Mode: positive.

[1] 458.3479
data = [(89.0609, 3), (121.0652, 8, "C8H9O+"), (133.0849, 6), (165.0898, 8), (177.1125, 3), (209.1189, 4), (247.2018, 4), (291.2321, 8), (315.1795, 54, "C16H27O6+"), (441.3206, 90, "C25H45O6+ loss of NH3"), (458.3469, 100, "C25H48NO6+ (precursor)")]
Identity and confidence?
Likely formula C25H44O6 ([M+NH4]+, ion C25H48NO6+). Confidence 0.99. RT = 91 s.
Possible structures for C25H44O6 [M+NH4]+ (probability): CCCCCCC(C)(C)c1ccc(OCCOCCOCCOCCOCCO)cc1, p=0.50; CCCCCCCCCc1ccc(OCCOCCOCCOCCOCCO)cc1, p=0.06; CCC(C)CCC(CC)c1ccc(OCCOCCOCCOCCOCCO)cc1, p=0.04; CCCCCC(C)(CC)c1ccc(OCCOCCOCCOCCOCCO)cc1, p=0.04; none of these, p=0.36

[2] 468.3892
data = [(57.0720, 2), (71.0889, 2), (85.1012, 2, "C6H13+"), (89.0595, 4), (133.0855, 3), (177.1140, 3), (229.2150, 7, "C14H29O2+"), (235.1570, 2), (259.2268, 2), (283.1748, 10, "C12H27O7+"), (375.2981, 2), (415.3235, 4), (427.1277, 3), (433.2685, 5), (433.3320, 4), (433.3641, 2), (451.3608, 35, "C24H51O7+ loss of NH3"), (468.3892, 100, "C24H54NO7+ (precursor)")]
What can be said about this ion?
Likely formula C24H50O7 ([M+NH4]+, ion C24H54NO7+). Confidence 0.95. RT = 91 s.
Possible structures for C24H50O7 [M+NH4]+ (probability): Hexaethylene glycol monododecyl ether, CCCCCCCCCCCCOCCOCCOCCOCCOCCOCCO, p=0.24; CCCCCCCCCCCOCCOCCOCCOCCOCCOCCOC, p=0.07; none of these, p=0.69

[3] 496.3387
data = [(86.0971, 1, "C5H12N+"), (104.1073, 6, "C5H14NO+"), (124.9998, 1, "C2H6O4P+"), (184.0731, 31, "C5H15NO4P+"), (258.1095, 1), (313.2734, 2, "C19H37O3+"), (478.3280, 12, "C24H49NO6P+ loss of H2O"), (494.7562, 1), (496.3398, 100, "C24H51NO7P+ (precursor)")]
Annotation?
lysophosphatidylcholine; LPC 16:0; C24H50NO7P; [M+H]+. RT = 93 s

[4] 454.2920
data = [(155.0141, 2), (239.2428, 1), (282.2761, 3), (282.2917, 2), (312.2742, 1), (313.2731, 55, "C19H37O3+"), (373.3143, 3), (383.2982, 2), (391.3208, 2), (393.2430, 3), (394.2733, 2), (401.2991, 2), (413.2716, 4), (419.3190, 7), (436.2815, 22, "C21H43NO6P+ loss of H2O"), (437.2973, 1), (437.3211, 3), (454.2904, 100, "C21H45NO7P+ (precursor)")]
Best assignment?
LPE 16:0, C21H44NO7P, [M+H]+; lysophosphatidylethanolamine by its class-specific fragments. RT = 98 s

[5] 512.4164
data = [(89.0602, 6, "C4H9O2+"), (133.0855, 12, "C6H13O3+"), (177.1110, 6, "C8H17O4+"), (221.1369, 2), (239.1458, 2), (283.1753, 2, "C12H27O7+"), (327.2002, 53, "C14H31O8+"), (495.3866, 18, "C26H55O8+ loss of NH3"), (512.4147, 100, "C26H58NO8+ (precursor)")]
Annotation?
Likely formula C26H54O8 ([M+NH4]+, ion C26H58NO8+). Class: Organooxygen compounds. Confidence 0.97. RT = 98 s.
Possible structures for C26H54O8 [M+NH4]+ (probability): Dodecylheptaglycol, CCCCCCCCCCCCOCCOCCOCCOCCOCCOCCOCCO, p=0.18; CCCCCCCCCCC(C)OCCOCCOCCOCCOCCOCCOCCO (in silico), p=0.07; CCCCCCCC(CCCC)OCCOCCOCCOCCOCCOCCOCCO, p=0.06; none of these, p=0.69

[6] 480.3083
data = [(104.1071, 2), (184.0704, 2), (240.1029, 2), (265.2519, 2), (308.2948, 8, "C20H38NO+"), (339.2892, 100, "C21H39O3+"), (419.2561, 7, "C21H40O6P+ loss of C2H7NO"), (462.2981, 37, "C23H45NO6P+ loss of H2O")]
Best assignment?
[M+H]+ of LPE 18:1, C23H46NO7P (rule-based lipid annotation). RT = 111 s

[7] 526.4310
data = [(89.0604, 7), (133.0853, 14), (177.1110, 7), (221.1373, 2), (239.1484, 2), (283.1730, 3), (327.2009, 59, "C14H31O8+"), (509.4035, 14, "C27H57O8+ loss of NH3"), (524.7499, 1), (526.4308, 100, "C27H60NO8+ (precursor)")]
Identity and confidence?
Likely formula C27H56O8 ([M+NH4]+, ion C27H60NO8+). Class: Organooxygen compounds. Confidence 0.92. RT = 118 s

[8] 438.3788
data = [(89.0608, 15), (133.0857, 25), (151.0949, 3), (177.1120, 7), (195.1223, 4), (239.1490, 100, "C10H23O6+"), (421.3540, 52, "C23H49O6+ loss of NH3"), (438.3801, 81, "C23H52NO6+ (precursor)")]
Annotation?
Likely formula C23H48O6 ([M+NH4]+, ion C23H52NO6+). Confidence 0.98. RT = 125 s.
Possible structures for C23H48O6 [M+NH4]+ (probability): 2-[2-[2-[2-(2-tridecoxyethoxy)ethoxy]ethoxy]ethoxy]ethanol, CCCCCCCCCCCCCOCCOCCOCCOCCOCCO, p=0.20; CCCCCCCCCCCC(C)OCCOCCOCCOCCOCCO (in silico), p=0.08; CC(C)CC(C)CCCC(C)CCOCCOCCOCCOCCOCCO, p=0.03; none of these, p=0.69

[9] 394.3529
data = [(89.0603, 15), (133.0857, 19), (151.0955, 4), (177.1128, 6), (195.1228, 100, "C8H19O5+"), (377.3262, 76, "C21H45O5+ loss of NH3"), (394.3538, 56, "C21H48NO5+ (precursor)")]
Identity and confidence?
Likely formula C21H44O5 ([M+NH4]+, ion C21H48NO5+). Confidence 0.95. RT = 131 s.
Possible structures for C21H44O5 [M+NH4]+ (probability): 2-[2-[2-(2-tridecoxyethoxy)ethoxy]ethoxy]ethanol, CCCCCCCCCCCCCOCCOCCOCCOCCO, p=0.26; 2-[2-[2-[2-(11-methyldodecoxy)ethoxy]ethoxy]ethoxy]ethanol, CC(C)CCCCCCCCCCOCCOCCOCCOCCO, p=0.03; none of these, p=0.71

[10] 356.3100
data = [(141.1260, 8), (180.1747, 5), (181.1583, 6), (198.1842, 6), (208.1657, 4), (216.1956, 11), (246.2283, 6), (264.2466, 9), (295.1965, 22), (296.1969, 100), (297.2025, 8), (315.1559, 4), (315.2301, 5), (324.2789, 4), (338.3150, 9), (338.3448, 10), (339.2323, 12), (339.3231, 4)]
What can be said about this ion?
No annotation. RT = 133 s

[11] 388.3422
data = [(57.0720, 2), (71.0871, 3), (83.0500, 2), (101.0600, 9, "C5H9O2+"), (111.0446, 17, "C6H7O2+"), (129.0549, 53, "C6H9O3+"), (147.0649, 17, "C6H11O4+"), (241.1793, 14), (259.1901, 23, "C14H27O4+"), (371.3169, 100, "C22H43O4+ loss of NH3"), (388.3420, 15, "C22H46NO4+ (precursor)")]
Best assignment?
The ion is C22H46NO4+. Confidence 1.00. RT = 144 s

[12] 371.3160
data = [(55.0563, 3), (57.0732, 3), (59.0622, 6), (71.0866, 5), (83.0511, 4), (101.0602, 11, "C5H9O2+"), (111.0447, 21, "C6H7O2+"), (129.0544, 74, "C6H9O3+"), (147.0643, 16, "C6H11O4+"), (241.1791, 18, "C14H25O3+"), (259.1939, 20), (310.2783, 2), (311.2512, 3), (313.2439, 2), (337.3112, 2), (353.2899, 5), (354.3322, 7), (371.3157, 100, "C22H43O4+ (precursor)")]
Annotation?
The ion is C22H43O4+. Another ion of the same compound would help confirm this. Confidence 0.94. RT = 146 s

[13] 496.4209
data = [(89.0601, 8), (133.0851, 13), (177.1109, 8), (195.1218, 2), (239.1475, 2), (283.1742, 67, "C12H27O7+"), (479.3927, 23, "C26H55O7+ loss of NH3"), (496.4195, 100, "C26H58NO7+ (precursor)")]
Identity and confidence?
Likely formula C26H54O7 ([M+NH4]+, ion C26H58NO7+). Confidence 0.99. RT = 147 s.
Possible structures for C26H54O7 [M+NH4]+ (probability): 3,6,9,12,15,18-Hexaoxadotriacontan-1-ol, CCCCCCCCCCCCCCOCCOCCOCCOCCOCCOCCO, p=0.30; CCCCCCCCCCCCC(C)OCCOCCOCCOCCOCCOCCO (in silico), p=0.07; none of these, p=0.63

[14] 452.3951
data = [(89.0599, 12), (133.0855, 21), (151.0962, 2), (177.1111, 6), (195.1221, 3), (239.1485, 100, "C10H23O6+"), (435.3680, 46, "C24H51O6+ loss of NH3"), (452.3958, 94, "C24H54NO6+ (precursor)")]
Annotation?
Likely formula C24H50O6 ([M+NH4]+, ion C24H54NO6+). Class: Organooxygen compounds. Confidence 0.98. RT = 151 s.
Possible structures for C24H50O6 [M+NH4]+ (probability): CCCCCCCCCCCCCCOCCOCCOCCOCCOCCO, p=0.43; CCCCCCCCCCCCC(C)OCCOCCOCCOCCOCCO (in silico), p=0.05; none of these, p=0.52

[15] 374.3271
data = [(69.0719, 3), (81.0704, 3), (83.0866, 3), (95.0847, 4, "C7H11+"), (97.1025, 3), (109.1008, 3), (121.1008, 8, "C9H13+"), (135.1167, 10, "C10H15+"), (149.1326, 6, "C11H17+"), (151.1485, 2), (163.1483, 3), (165.1620, 3), (247.2427, 30, "C18H31+"), (265.2531, 71, "C18H33O+"), (283.2643, 11, "C18H35O2+ loss of C3H9NO2"), (339.2906, 100, "C21H39O3+ loss of H2O + NH3"), (357.3015, 87, "C21H41O4+ loss of NH3"), (374.3268, 29, "C21H44NO4+ (precursor)")]
Identity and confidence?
[M+NH4]+ of MG 18:1, C21H40O4. Confidence 0.91. RT = 170 s

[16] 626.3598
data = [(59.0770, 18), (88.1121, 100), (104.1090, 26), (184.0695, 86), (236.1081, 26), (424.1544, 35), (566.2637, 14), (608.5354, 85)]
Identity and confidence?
No annotation. RT = 179 s

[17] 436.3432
data = [(71.0865, 2), (113.1318, 3, "C8H17+"), (149.0228, 64, "C8H5O3+"), (167.0335, 11, "C8H7O4+"), (261.1456, 4), (279.1590, 11, "C16H23O4+"), (365.3238, 2), (383.3308, 4), (391.2843, 75, "C24H39O4+ loss of C2H7N"), (419.3477, 2), (436.3420, 100, "C26H46NO4+ (precursor)")]
What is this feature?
Likely formula C26H42O4 ([M+NH4]+, ion C26H46NO4+). Class: Benzene and substituted derivatives. Confidence 0.94. RT = 239 s

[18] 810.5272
data = [(311.2587, 100, "C19H35O3+"), (385.2729, 84), (621.4870, 3), (775.4929, 12, "C44H72O9P+ loss of H2O + NH3"), (793.5059, 43, "C44H74O10P+ loss of NH3"), (810.5276, 83, "C44H77NO10P+ (precursor)")]
What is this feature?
Likely formula C44H73O10P ([M+NH4]+, ion C44H77NO10P+). Confidence 0.98. RT = 273 s

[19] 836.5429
data = [(337.2751, 100, "C21H37O3+"), (385.2743, 86, "C25H37O3+"), (647.5044, 5), (778.5884, 3), (783.4966, 2), (801.5067, 9, "C46H74O9P+ loss of H2O + NH3"), (819.5155, 37, "C46H76O10P+ loss of NH3"), (836.5425, 55, "C46H79NO10P+ (precursor)")]
Annotation?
Likely formula C46H75O10P ([M+NH4]+, ion C46H79NO10P+). Class: Glycerophospholipids. Confidence 0.98. RT = 286 s

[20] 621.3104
data = [(215.1433, 2, "C15H19O+"), (223.0519, 5, "C11H12O3P+"), (241.0641, 1), (241.1967, 1), (243.1740, 1), (271.2055, 4, "C19H27O+"), (279.1151, 5), (297.1261, 1), (335.1781, 6), (397.0623, 2, "C17H19O7P2+"), (433.1558, 2, "C19H31O7P2+"), (453.1236, 9, "C21H27O7P2+"), (509.1872, 31, "C25H35O7P2+"), (565.2502, 22, "C29H43O7P2+ loss of C4H8"), (621.3123, 100, "C33H51O7P2+ (precursor)")]
Best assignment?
Likely formula C33H50O7P2 ([M+H]+, ion C33H51O7P2+). Confidence 0.94. RT = 289 s.
Possible structures for C33H50O7P2 [M+H]+ (probability): CC(C)(C)c1ccc(OP2OCC3(CO2)COP(=O)(Oc2ccc(C(C)(C)C)cc2C(C)(C)C)OC3)c(C(C)(C)C)c1, p=0.30; CC(C)(C)c1ccc(OP2(=O)OCC3(CO2)COP(=O)(c2ccc(C(C)(C)C)cc2C(C)(C)C)OC3)c(C(C)(C)C)c1 (in silico), p=0.04; none of these, p=0.66

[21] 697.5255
data = [(514.4607, 21), (638.4529, 36, "C34H66NNaO6P+ loss of C3H9N"), (695.3043, 1), (697.5254, 100, "C37H75N2NaO6P+ (precursor)")]
Annotation?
[M+Na]+ of SM 32:1;O2, C37H75N2O6P. Confidence 0.96. RT = 303 s

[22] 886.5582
data = [(385.2737, 89, "C25H37O3+"), (387.2892, 100, "C25H39O3+"), (626.5181, 3), (697.5334, 3), (698.5270, 3), (698.5475, 2), (810.6095, 4), (828.6118, 5), (833.5087, 7, "C50H74O8P+ loss of 2 H2O + NH3"), (833.5415, 3), (851.5252, 25, "C50H76O9P+ loss of H2O + NH3"), (869.5343, 39, "C50H78O10P+ loss of NH3"), (886.5639, 66, "C50H81NO10P+ (precursor)")]
Best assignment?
Likely formula C50H77O10P ([M+NH4]+, ion C50H81NO10P+). Confidence 0.97. RT = 304 s

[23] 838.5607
data = [(337.2747, 2), (339.2894, 100, "C21H39O3+"), (385.2740, 64, "C25H37O3+"), (387.2895, 2), (649.5178, 4), (785.5112, 4), (803.5212, 15, "C46H76O9P+ loss of H2O + NH3"), (821.5324, 36, "C46H78O10P+ loss of NH3"), (838.5618, 43, "C46H81NO10P+ (precursor)")]
Identity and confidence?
Tentative composition C46H81NO10P+. RT = 314 s

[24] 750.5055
data = [(146.9808, 1, "C2H5NaO4P+"), (184.0734, 3), (545.4512, 2), (567.4357, 14), (691.4327, 12, "C37H65NaO8P+ loss of C3H9N"), (692.5250, 3), (748.0923, 1), (750.5049, 100, "C40H74NNaO8P+ (precursor)")]
What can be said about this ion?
Likely formula C40H74NO8P ([M+Na]+, ion C40H74NNaO8P+). Confidence 0.98. RT = 319 s

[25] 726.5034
data = [(146.9810, 2, "C2H5NaO4P+"), (184.0730, 2), (521.4547, 4), (543.4371, 11, "C33H60NaO4+"), (667.4309, 16, "C35H65NaO8P+ loss of C3H9N"), (724.1890, 1), (726.5049, 100, "C38H74NNaO8P+ (precursor)")]
Identity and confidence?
[M+Na]+ of PC 30:1, C38H74NO8P. Confidence 0.98. RT = 320 s

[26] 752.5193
data = [(146.9815, 2, "C2H5NaO4P+"), (184.0732, 1), (547.4691, 4), (569.4556, 12), (693.4479, 16, "C37H67NaO8P+ loss of C3H9N"), (694.5302, 1), (750.1193, 1), (752.5215, 100, "C40H76NNaO8P+ (precursor)")]
Annotation?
Likely formula C40H76NO8P ([M+Na]+, ion C40H76NNaO8P+). Confidence 0.98. RT = 331 s

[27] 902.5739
data = [(339.2899, 3), (625.5197, 100), (885.5479, 18, "C47H82O13P+ loss of NH3"), (902.5737, 23, "C47H85NO13P+ (precursor)")]
Best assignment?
Likely formula C47H81O13P ([M+NH4]+, ion C47H85NO13P+). Confidence 1.00. RT = 332 s

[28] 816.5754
data = [(184.0723, 10, "C5H15NO4P+"), (311.2573, 6, "C19H35O3+"), (337.2727, 13, "C21H37O3+"), (339.2885, 100, "C21H39O3+"), (363.2880, 84, "C23H39O3+"), (365.3065, 17, "C23H41O3+"), (391.3200, 6, "C25H43O3+"), (600.5062, 11), (627.5262, 13), (731.5380, 3), (757.5585, 3), (758.5616, 22), (763.5209, 3), (781.5379, 18, "C44H78O9P+ loss of H2O + NH3"), (799.5480, 52, "C44H80O10P+ loss of NH3")]
Which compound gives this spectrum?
Likely formula C44H79O10P ([M+NH4]+, ion C44H83NO10P+). Confidence 0.98. RT = 337 s

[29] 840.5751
data = [(184.0723, 4), (337.2741, 3), (339.2894, 100, "C21H39O3+"), (341.3027, 4), (361.2742, 2), (363.2887, 12, "C23H39O3+"), (365.3047, 3), (385.2717, 3), (387.2892, 67, "C25H39O3+"), (389.3063, 3), (651.5339, 5), (781.5602, 4), (782.5590, 26), (787.5285, 6, "C46H76O8P+ loss of 2 H2O + NH3"), (805.5379, 16, "C46H78O9P+ loss of H2O + NH3"), (823.5452, 45, "C46H80O10P+ loss of NH3"), (840.5775, 59, "C46H83NO10P+ (precursor)")]
Which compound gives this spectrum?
Likely formula C46H79O10P ([M+NH4]+, ion C46H83NO10P+). Class: Glycerophospholipids. Confidence 0.99. RT = 337 s

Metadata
Organism or sample type: Homo sapiens
Study design: Huh-7 (HuH-7 Lok) hepatoma cells with stable overexpression or shRNA knockdown of NAFLD-associated genes (GCKR, PPP1R3B, TM6SF2) were lipid-starved and loaded with oleic acid. Untargeted lipidomics compares each modified line with its vector or non-targeting control.
Sample metadata: strain: HuH-7 Lok; time: 24 h; material: cultured hepatoma cells; medium: delipidated serum DMEM; genotype: empty vector control; treatment: oleic acid 200 uM; method: positive mode QTOF lipidomics
Data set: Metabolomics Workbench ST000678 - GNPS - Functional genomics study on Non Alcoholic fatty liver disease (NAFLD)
